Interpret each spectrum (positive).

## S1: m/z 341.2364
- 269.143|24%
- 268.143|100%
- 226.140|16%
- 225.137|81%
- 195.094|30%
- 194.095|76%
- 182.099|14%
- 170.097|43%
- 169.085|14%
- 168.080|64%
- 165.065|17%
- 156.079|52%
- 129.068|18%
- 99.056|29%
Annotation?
terguride, CCN(CC)C(=O)NC1CC2c3cccc4[nH]cc(c34)CC2N(C)C1 or a close isomer (C20H28N4O, [M+H]+). tR 209 s.

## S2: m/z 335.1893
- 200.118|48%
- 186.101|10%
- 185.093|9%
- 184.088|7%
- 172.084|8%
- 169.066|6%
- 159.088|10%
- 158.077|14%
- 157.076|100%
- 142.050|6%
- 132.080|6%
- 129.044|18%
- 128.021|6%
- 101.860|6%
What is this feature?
Best structure, with high confidence: Cc1cccc(C(=O)NCN2CCN(c3ccccc3C#N)CC2)c1 (C20H22N4O, [M+H]+). tR 211 s.
Ranked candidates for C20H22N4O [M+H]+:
Cc1cccc(C(=O)NCN2CCN(c3ccccc3C#N)CC2)c1: 1.00
something else: 0.00

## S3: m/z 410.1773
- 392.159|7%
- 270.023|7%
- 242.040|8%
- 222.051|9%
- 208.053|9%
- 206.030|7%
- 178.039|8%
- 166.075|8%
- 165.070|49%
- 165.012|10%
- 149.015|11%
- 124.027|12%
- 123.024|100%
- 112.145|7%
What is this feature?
Composition C22H24F4NO2+; not identified further. Class: Organooxygen compounds. tR 254 s.

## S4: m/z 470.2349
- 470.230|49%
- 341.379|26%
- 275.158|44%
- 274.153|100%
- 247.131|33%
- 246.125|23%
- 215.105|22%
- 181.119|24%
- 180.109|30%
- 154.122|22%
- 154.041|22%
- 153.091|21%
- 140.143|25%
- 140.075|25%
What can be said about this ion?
Best structure, with high confidence: nefazodone, CCc1nn(CCCN2CCN(c3cccc(Cl)c3)CC2)c(=O)n1CCOc1ccccc1 (C25H32ClN5O2, [M+H]+). Class: Diazinanes. tR 264 s.
Ranked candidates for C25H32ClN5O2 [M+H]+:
nefazodone, CCc1nn(CCCN2CCN(c3cccc(Cl)c3)CC2)c(=O)n1CCOc1ccccc1: 0.92
something else: 0.08

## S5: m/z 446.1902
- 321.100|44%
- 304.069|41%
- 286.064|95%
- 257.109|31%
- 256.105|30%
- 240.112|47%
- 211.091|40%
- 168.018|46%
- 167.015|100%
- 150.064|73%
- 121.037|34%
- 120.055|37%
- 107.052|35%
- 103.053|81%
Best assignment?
C21H28N5O4S+; most likely C21H27N5O4S as [M+H]+. No structure assigned. tR 269 s.
Ranked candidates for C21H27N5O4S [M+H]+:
Cc1cncc(C(=O)NCCc2ccc(S(=O)(=O)NC(=O)NC3CCCCC3)cc2)n1: 0.14
something else: 0.86

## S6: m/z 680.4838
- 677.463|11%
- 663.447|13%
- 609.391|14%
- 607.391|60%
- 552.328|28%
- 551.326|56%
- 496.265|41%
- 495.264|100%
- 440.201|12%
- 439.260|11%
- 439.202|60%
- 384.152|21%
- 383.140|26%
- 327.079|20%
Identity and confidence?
Composition C42H67NO4P+; not identified further. Class: Organic phosphoric acids and derivatives. tR 456 s.

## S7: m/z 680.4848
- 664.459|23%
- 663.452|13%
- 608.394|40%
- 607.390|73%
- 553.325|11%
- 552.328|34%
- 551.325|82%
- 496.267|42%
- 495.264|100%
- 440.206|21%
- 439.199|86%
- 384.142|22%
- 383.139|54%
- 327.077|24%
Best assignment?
Composition C42H67NO4P+; not identified further. Class: Organic phosphoric acids and derivatives. tR 459 s.

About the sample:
Acquired on: maXis
Run details: run type: standard; dose: 10 µM; extract: methanol
Study: NIH Pharmacologically Active Library
